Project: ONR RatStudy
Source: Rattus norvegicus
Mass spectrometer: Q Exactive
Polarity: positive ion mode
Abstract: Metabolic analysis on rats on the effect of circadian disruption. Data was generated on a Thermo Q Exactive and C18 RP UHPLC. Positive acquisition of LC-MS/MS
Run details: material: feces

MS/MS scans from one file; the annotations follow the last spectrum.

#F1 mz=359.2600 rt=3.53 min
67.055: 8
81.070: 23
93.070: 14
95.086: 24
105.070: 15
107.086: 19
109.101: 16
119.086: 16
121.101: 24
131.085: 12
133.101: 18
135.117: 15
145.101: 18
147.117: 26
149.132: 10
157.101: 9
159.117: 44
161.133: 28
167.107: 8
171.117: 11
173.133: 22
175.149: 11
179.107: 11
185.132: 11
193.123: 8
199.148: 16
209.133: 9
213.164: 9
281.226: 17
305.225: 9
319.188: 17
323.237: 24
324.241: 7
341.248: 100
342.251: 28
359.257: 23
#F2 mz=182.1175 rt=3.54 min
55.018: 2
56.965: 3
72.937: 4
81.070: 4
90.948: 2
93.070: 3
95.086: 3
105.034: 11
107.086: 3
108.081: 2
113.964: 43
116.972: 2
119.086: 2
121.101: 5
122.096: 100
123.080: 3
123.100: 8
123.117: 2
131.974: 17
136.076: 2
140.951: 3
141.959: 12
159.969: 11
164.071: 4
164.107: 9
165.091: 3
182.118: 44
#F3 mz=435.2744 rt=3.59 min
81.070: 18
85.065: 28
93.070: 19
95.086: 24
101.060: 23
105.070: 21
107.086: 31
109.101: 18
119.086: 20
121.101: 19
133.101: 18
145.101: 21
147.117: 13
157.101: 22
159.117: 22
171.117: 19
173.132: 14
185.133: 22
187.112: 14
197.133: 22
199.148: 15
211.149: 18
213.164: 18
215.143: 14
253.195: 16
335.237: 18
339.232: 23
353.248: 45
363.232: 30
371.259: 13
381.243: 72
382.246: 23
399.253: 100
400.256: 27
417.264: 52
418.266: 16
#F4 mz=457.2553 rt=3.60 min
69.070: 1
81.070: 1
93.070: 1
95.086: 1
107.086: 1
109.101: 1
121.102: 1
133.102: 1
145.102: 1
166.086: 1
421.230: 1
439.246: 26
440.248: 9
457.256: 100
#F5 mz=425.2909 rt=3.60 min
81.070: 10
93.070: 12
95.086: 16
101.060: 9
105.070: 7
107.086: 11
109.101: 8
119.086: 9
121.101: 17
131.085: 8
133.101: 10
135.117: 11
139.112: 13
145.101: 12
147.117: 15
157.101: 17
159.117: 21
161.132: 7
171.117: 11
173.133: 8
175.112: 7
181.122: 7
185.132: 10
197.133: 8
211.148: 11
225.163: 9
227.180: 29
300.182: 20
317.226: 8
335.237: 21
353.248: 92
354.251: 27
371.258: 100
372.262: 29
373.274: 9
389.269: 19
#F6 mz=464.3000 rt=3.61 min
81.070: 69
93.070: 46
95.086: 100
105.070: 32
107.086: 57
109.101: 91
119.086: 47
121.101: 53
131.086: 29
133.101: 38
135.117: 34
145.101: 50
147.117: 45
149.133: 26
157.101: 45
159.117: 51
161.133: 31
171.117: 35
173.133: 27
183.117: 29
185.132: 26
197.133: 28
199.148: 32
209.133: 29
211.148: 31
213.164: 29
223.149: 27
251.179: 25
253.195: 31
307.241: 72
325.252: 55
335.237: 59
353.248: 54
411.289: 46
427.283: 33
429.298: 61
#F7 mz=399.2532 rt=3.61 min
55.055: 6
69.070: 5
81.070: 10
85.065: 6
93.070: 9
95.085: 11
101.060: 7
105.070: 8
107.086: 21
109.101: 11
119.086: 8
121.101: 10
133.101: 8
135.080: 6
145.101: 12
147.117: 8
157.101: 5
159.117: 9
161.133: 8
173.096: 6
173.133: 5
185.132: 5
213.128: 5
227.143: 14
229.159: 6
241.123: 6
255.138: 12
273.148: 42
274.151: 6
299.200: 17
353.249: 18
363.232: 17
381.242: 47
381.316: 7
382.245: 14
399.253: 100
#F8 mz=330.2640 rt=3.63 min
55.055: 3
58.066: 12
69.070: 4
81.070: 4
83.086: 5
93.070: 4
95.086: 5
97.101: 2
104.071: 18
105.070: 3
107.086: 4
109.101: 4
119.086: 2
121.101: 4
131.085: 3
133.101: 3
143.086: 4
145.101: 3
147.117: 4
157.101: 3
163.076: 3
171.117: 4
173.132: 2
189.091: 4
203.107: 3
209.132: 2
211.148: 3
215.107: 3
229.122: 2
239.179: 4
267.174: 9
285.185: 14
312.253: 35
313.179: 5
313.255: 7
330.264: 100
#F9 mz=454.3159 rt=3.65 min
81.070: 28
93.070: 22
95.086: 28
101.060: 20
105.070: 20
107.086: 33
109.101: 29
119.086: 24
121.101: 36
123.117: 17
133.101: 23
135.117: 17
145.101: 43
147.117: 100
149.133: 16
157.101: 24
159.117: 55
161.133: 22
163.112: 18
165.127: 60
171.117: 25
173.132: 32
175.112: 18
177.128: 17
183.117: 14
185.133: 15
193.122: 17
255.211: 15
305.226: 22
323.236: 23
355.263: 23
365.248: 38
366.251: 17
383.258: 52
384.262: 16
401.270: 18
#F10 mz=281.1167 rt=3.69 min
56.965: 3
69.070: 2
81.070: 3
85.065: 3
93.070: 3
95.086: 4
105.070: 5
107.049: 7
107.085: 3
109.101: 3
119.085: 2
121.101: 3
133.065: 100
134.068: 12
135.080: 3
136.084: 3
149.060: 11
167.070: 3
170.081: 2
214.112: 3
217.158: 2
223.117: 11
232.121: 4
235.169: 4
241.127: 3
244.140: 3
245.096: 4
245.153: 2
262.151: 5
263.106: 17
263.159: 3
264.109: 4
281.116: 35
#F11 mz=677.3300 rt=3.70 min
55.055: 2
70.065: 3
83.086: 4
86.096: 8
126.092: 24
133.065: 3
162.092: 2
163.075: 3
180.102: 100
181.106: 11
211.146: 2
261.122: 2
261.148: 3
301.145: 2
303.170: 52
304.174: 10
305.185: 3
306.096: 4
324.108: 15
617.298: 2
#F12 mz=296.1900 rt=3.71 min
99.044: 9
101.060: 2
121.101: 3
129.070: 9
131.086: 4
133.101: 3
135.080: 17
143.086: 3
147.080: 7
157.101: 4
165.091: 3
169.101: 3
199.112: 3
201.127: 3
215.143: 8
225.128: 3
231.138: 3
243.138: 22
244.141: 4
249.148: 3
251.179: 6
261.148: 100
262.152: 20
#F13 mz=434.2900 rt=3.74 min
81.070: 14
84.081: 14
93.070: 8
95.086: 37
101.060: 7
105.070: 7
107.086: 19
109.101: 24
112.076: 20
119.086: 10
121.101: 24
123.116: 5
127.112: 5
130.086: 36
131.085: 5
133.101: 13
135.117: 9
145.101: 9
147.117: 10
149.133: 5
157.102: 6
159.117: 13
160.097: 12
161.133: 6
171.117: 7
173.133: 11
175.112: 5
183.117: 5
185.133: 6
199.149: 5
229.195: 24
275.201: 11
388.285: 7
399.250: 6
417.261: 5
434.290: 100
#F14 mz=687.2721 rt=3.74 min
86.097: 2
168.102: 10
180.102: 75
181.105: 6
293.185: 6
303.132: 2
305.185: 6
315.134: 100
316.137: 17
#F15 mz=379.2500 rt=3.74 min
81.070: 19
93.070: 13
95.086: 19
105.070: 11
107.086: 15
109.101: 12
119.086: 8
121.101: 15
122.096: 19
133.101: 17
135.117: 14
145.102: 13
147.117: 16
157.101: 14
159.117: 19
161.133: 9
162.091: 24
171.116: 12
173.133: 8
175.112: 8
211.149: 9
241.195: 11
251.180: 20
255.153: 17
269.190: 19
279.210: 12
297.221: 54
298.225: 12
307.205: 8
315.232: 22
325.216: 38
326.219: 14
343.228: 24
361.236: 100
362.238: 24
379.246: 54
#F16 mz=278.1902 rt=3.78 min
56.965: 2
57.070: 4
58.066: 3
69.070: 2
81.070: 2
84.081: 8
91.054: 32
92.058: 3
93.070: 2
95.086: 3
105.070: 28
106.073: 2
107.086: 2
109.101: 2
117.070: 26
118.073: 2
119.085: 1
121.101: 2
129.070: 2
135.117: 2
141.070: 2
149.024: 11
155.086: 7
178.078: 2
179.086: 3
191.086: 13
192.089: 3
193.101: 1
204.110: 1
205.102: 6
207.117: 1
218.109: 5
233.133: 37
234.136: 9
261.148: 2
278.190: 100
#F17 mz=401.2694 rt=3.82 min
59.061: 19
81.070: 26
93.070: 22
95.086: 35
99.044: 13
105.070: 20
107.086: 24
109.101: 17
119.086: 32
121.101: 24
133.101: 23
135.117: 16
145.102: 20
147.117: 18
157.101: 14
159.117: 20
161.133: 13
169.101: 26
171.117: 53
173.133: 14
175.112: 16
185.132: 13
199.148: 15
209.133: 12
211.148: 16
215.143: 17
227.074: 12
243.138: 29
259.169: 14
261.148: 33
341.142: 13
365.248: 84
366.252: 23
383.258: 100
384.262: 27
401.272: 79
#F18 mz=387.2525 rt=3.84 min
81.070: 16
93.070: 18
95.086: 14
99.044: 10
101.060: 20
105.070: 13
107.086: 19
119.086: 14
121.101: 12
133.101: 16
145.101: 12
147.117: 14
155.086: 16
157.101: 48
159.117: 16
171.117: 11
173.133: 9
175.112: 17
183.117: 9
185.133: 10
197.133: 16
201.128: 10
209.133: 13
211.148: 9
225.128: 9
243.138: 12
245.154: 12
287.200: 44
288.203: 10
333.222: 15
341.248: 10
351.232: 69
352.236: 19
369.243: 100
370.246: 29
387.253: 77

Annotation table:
F1 (359.2600): Level 3: related to the [M+H-H2O]+ ion of ChenoDeoxyCholic acid, CC(CCC(=O)O)C1CCC2C3C(O)CC4CC(O)CCC4(C)C3CCC12C, with -CH4 (-16.0313 Da). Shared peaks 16, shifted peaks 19. Ion formula C23H35O3+. The formula is firmer than the structure.
Assigned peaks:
  67.055 = C5H7+
  81.070 = C6H9+
  93.070 = C7H9+
  95.086 = C7H11+
  105.070 = C8H9+
  107.086 = C8H11+
  109.101 = C8H13+
  119.086 = C9H11+
  121.101 = C9H13+
  131.085 = C10H11+
  133.101 = C10H13+
  135.117 = C10H15+
  145.101 = C11H13+
  147.117 = C11H15+
  149.132 = C11H17+
  157.101 = C12H13+
  159.117 = C12H15+
  161.133 = C12H17+
  167.107 = C10H15O2+
  171.117 = C13H15+
  173.133 = C13H17+
  175.149 = C13H19+
  179.107 = C11H15O2+
  185.132 = C14H17+
  193.123 = C12H17O2+
  199.148 = C15H19+
  213.164 = C16H21+
  305.225 = C23H29+
  323.237 = C23H31O+
  341.248 = C23H33O2+
  359.257 = C23H35O3+ precursor
F2 (182.1175): Likely formula C10H15NO2 ([M+H]+, ion C10H16NO2+).
Ranked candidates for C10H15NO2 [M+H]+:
  3-(2,4,5-trimethyl-1H-pyrrol-3-yl)propanoic acid, Cc1[nH]c(C)c(CCC(=O)O)c1C: 0.13
  3-(3,4,5-trimethyl-1H-pyrrol-2-yl)propanoic acid, Cc1[nH]c(CCC(=O)O)c(C)c1C: 0.06
  other: 0.81
Assigned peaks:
  105.034 = C7H5O+
  121.101 = C9H13+
  122.096 = C8H12N+
  164.107 = C10H14NO+
  182.118 = C10H16NO2+ precursor
F3 (435.2744): Level 3: related to the [M+H-2H2O]+ ion of 3alpha,6beta,7beta,12alpha-Tetrahydroxy-5beta-cholan-24-oic Acid, CC(CCC(=O)O)C1CCC2C3C(O)C(O)C4CC(O)CCC4(C)C3CC(O)C12C, with +CH2O2 (+46.0055 Da). 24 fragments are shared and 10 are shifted. That gives C25H39O6+. The scaffold is a hypothesis.
Assigned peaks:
  95.086 = C7H11+
  105.070 = C8H9+
  107.086 = C8H11+
  119.086 = C9H11+
  133.101 = C10H13+
  145.101 = C11H13+
  147.117 = C11H15+
  157.101 = C12H13+
  159.117 = C12H15+
  171.117 = C13H15+
  173.132 = C13H17+
  185.133 = C14H17+
  197.133 = C15H17+
  199.148 = C15H19+
  211.149 = C16H19+
  213.164 = C16H21+
  215.143 = C15H19O+
  335.237 = C24H31O+
  353.248 = C24H33O2+
  363.232 = C25H31O2+
  371.259 = C24H35O3+
  381.243 = C25H33O3+
  399.253 = C25H35O4+
  417.264 = C25H37O5+
F4 (457.2553): Likely formula C25H38O6 ([M+Na]+, ion C25H38NaO6+). Class: Prenol lipids.
Assigned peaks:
  439.246 = C25H36NaO5+
  457.256 = C25H38NaO6+ precursor
F5 (425.2909): Likely formula C24H40O6 ([M+H]+, ion C24H41O6+). Class: Steroids and steroid derivatives.
Ranked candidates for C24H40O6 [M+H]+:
  CC(CCC(=O)O)C1CCC2C3C(O)C(O)C4CC(O)CCC4(C)C3CC(O)C12C: 0.17
  CC(CCC(=O)O)C1(O)CCC2C3C(O)CC4CC(O)CCC4(C)C3CC(O)C21C: 0.12
  CC(CCC(=O)O)C1C(O)CC2C3C(O)CC4CC(O)CCC4(C)C3CC(O)C21C: 0.08
  1beta-Hydroxycholic acid, CC(CCC(=O)O)C1CCC2C3C(O)CC4CC(O)CC(O)C4(C)C3CC(O)C12C: 0.08
  other: 0.55
Assigned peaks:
  81.070 = C6H9+
  93.070 = C7H9+
  95.086 = C7H11+
  101.060 = C5H9O2+
  105.070 = C8H9+
  107.086 = C8H11+
  109.101 = C8H13+
  119.086 = C9H11+
  121.101 = C9H13+
  131.085 = C10H11+
  133.101 = C10H13+
  135.117 = C10H15+
  139.112 = C9H15O+
  145.101 = C11H13+
  147.117 = C11H15+
  157.101 = C12H13+
  159.117 = C12H15+
  161.132 = C12H17+
  171.117 = C13H15+
  173.133 = C13H17+
  175.112 = C12H15O+
  181.122 = C11H17O2+
  185.132 = C14H17+
  197.133 = C15H17+
  211.148 = C16H19+
  225.163 = C17H21+
  227.180 = C17H23+
  335.237 = C24H31O+
  353.248 = C24H33O2+
  371.258 = C24H35O3+
  389.269 = C24H37O4+
F6 (464.3000): The ion is C26H42NO6+. Class: Steroids and steroid derivatives.
Assigned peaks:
  81.070 = C6H9+
  93.070 = C7H9+
  95.086 = C7H11+
  105.070 = C8H9+
  107.086 = C8H11+
  109.101 = C8H13+
  119.086 = C9H11+
  121.101 = C9H13+
  131.086 = C10H11+
  133.101 = C10H13+
  135.117 = C10H15+
  145.101 = C11H13+
  147.117 = C11H15+
  149.133 = C11H17+
  157.101 = C12H13+
  159.117 = C12H15+
  161.133 = C12H17+
  171.117 = C13H15+
  173.133 = C13H17+
  183.117 = C14H15+
  185.132 = C14H17+
  197.133 = C15H17+
  199.148 = C15H19+
  209.133 = C16H17+
  211.148 = C16H19+
  213.164 = C16H21+
  223.149 = C17H19+
  251.179 = C19H23+
  253.195 = C19H25+
  307.241 = C23H31+
  325.252 = C23H33O+
  335.237 = C24H31O+
  353.248 = C24H33O2+
F7 (399.2532): The ion is C25H35O4+. Class: Prenol lipids.
Assigned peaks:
  55.055 = C4H7+
  69.070 = C5H9+
  81.070 = C6H9+
  85.065 = C5H9O+
  93.070 = C7H9+
  95.085 = C7H11+
  101.060 = C5H9O2+
  105.070 = C8H9+
  107.086 = C8H11+
  109.101 = C8H13+
  119.086 = C9H11+
  121.101 = C9H13+
  133.101 = C10H13+
  135.080 = C9H11O+
  145.101 = C11H13+
  147.117 = C11H15+
  157.101 = C12H13+
  159.117 = C12H15+
  161.133 = C12H17+
  173.096 = C12H13O+
  173.133 = C13H17+
  185.132 = C14H17+
  213.128 = C15H17O+
  227.143 = C16H19O+
  229.159 = C16H21O+
  241.123 = C16H17O2+
  255.138 = C17H19O2+
  273.148 = C17H21O3+
  299.200 = C20H27O2+
  353.249 = C24H33O2+
  363.232 = C25H31O2+
  381.242 = C25H33O3+
  399.253 = C25H35O4+ precursor
F8 (330.2640): The ion is C18H36NO4+.
Assigned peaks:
  55.055 = C4H7+
  58.066 = C3H8N+
  69.070 = C5H9+
  81.070 = C6H9+
  83.086 = C6H11+
  93.070 = C7H9+
  95.086 = C7H11+
  97.101 = C7H13+
  104.071 = C4H10NO2+
  105.070 = C8H9+
  107.086 = C8H11+
  109.101 = C8H13+
  119.086 = C9H11+
  121.101 = C9H13+
  131.085 = C10H11+
  133.101 = C10H13+
  143.086 = C11H11+
  145.101 = C11H13+
  147.117 = C11H15+
  157.101 = C12H13+
  163.076 = C10H11O2+
  171.117 = C13H15+
  173.132 = C13H17+
  312.253 = C18H34NO3+
  330.264 = C18H36NO4+ precursor
F9 (454.3159): Likely formula C25H40O6 ([M+NH4]+, ion C25H44NO6+). Class: Steroids and steroid derivatives.
Assigned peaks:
  81.070 = C6H9+
  93.070 = C7H9+
  95.086 = C7H11+
  101.060 = C5H9O2+
  105.070 = C8H9+
  107.086 = C8H11+
  109.101 = C8H13+
  119.086 = C9H11+
  121.101 = C9H13+
  123.117 = C9H15+
  133.101 = C10H13+
  135.117 = C10H15+
  145.101 = C11H13+
  147.117 = C11H15+
  149.133 = C11H17+
  157.101 = C12H13+
  159.117 = C12H15+
  161.133 = C12H17+
  163.112 = C11H15O+
  165.127 = C11H17O+
  171.117 = C13H15+
  173.132 = C13H17+
  175.112 = C12H15O+
  177.128 = C12H17O+
  183.117 = C14H15+
  185.133 = C14H17+
  193.122 = C12H17O2+
  305.226 = C23H29+
  323.236 = C23H31O+
  355.263 = C24H35O2+
  365.248 = C25H33O2+
  383.258 = C25H35O3+
  401.270 = C25H37O4+
F10 (281.1167): The ion is C18H17O3+. Class: Furanoid lignans.
Assigned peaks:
  95.086 = C7H11+
  105.070 = C8H9+
  107.049 = C7H7O+
  133.065 = C9H9O+
  149.060 = C9H9O2+
  263.106 = C18H15O2+
  281.116 = C18H17O3+ precursor
F11 (677.3300): Not annotated.
F12 (296.1900): Unknown.
F13 (434.2900): The ion is C25H40NO5+.
Assigned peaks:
  81.070 = C6H9+
  84.081 = C5H10N+
  93.070 = C7H9+
  95.086 = C7H11+
  101.060 = C5H9O2+
  105.070 = C8H9+
  107.086 = C8H11+
  109.101 = C8H13+
  112.076 = C6H10NO+
  119.086 = C9H11+
  121.101 = C9H13+
  123.116 = C9H15+
  127.112 = C8H15O+
  130.086 = C6H12NO2+
  131.085 = C10H11+
  133.101 = C10H13+
  135.117 = C10H15+
  145.101 = C11H13+
  147.117 = C11H15+
  149.133 = C11H17+
  157.102 = C12H13+
  159.117 = C12H15+
  160.097 = C7H14NO3+
  161.133 = C12H17+
  171.117 = C13H15+
  173.133 = C13H17+
  175.112 = C12H15O+
  183.117 = C14H15+
  185.133 = C14H17+
  199.149 = C15H19+
  229.195 = C17H25+
  275.201 = C18H27O2+
  388.285 = C24H38NO3+
  434.290 = C25H40NO5+ precursor
F14 (687.2721): Unknown.
F15 (379.2500): Likely formula C22H34O5 ([M+H]+, ion C22H35O5+). Class: Steroids and steroid derivatives.
Assigned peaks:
  81.070 = C6H9+
  93.070 = C7H9+
  95.086 = C7H11+
  105.070 = C8H9+
  107.086 = C8H11+
  109.101 = C8H13+
  119.086 = C9H11+
  121.101 = C9H13+
  133.101 = C10H13+
  135.117 = C10H15+
  145.102 = C11H13+
  147.117 = C11H15+
  157.101 = C12H13+
  159.117 = C12H15+
  161.133 = C12H17+
  171.116 = C13H15+
  173.133 = C13H17+
  175.112 = C12H15O+
  241.195 = C18H25+
  251.180 = C19H23+
  269.190 = C19H25O+
  279.210 = C21H27+
  297.221 = C21H29O+
  307.205 = C22H27O+
  315.232 = C21H31O2+
  325.216 = C22H29O2+
  343.228 = C22H31O3+
  361.236 = C22H33O4+
  379.246 = C22H35O5+ precursor
F16 (278.1902): The ion is C20H24N+. Class: Dibenzocycloheptenes.
Assigned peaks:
  57.070 = C4H9+
  58.066 = C3H8N+
  69.070 = C5H9+
  81.070 = C6H9+
  84.081 = C5H10N+
  91.054 = C7H7+
  93.070 = C7H9+
  95.086 = C7H11+
  105.070 = C8H9+
  107.086 = C8H11+
  109.101 = C8H13+
  117.070 = C9H9+
  121.101 = C9H13+
  129.070 = C10H9+
  135.117 = C10H15+
  141.070 = C11H9+
  155.086 = C12H11+
  179.086 = C14H11+
  191.086 = C15H11+
  205.102 = C16H13+
  218.109 = C17H14+•
  233.133 = C18H17+
  278.190 = C20H24N+ precursor
F17 (401.2694): Unknown.
F18 (387.2525): The ion is C24H35O4+.
Assigned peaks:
  81.070 = C6H9+
  93.070 = C7H9+
  95.086 = C7H11+
  99.044 = C5H7O2+
  101.060 = C5H9O2+
  105.070 = C8H9+
  107.086 = C8H11+
  119.086 = C9H11+
  121.101 = C9H13+
  133.101 = C10H13+
  145.101 = C11H13+
  147.117 = C11H15+
  155.086 = C12H11+
  157.101 = C12H13+
  159.117 = C12H15+
  171.117 = C13H15+
  173.133 = C13H17+
  175.112 = C12H15O+
  183.117 = C14H15+
  185.133 = C14H17+
  197.133 = C15H17+
  201.128 = C14H17O+
  209.133 = C16H17+
  211.148 = C16H19+
  225.128 = C16H17O+
  243.138 = C16H19O2+
  245.154 = C16H21O2+
  287.200 = C19H27O2+
  333.222 = C24H29O+
  341.248 = C23H33O2+
  351.232 = C24H31O2+
  369.243 = C24H33O3+
  387.253 = C24H35O4+ precursor
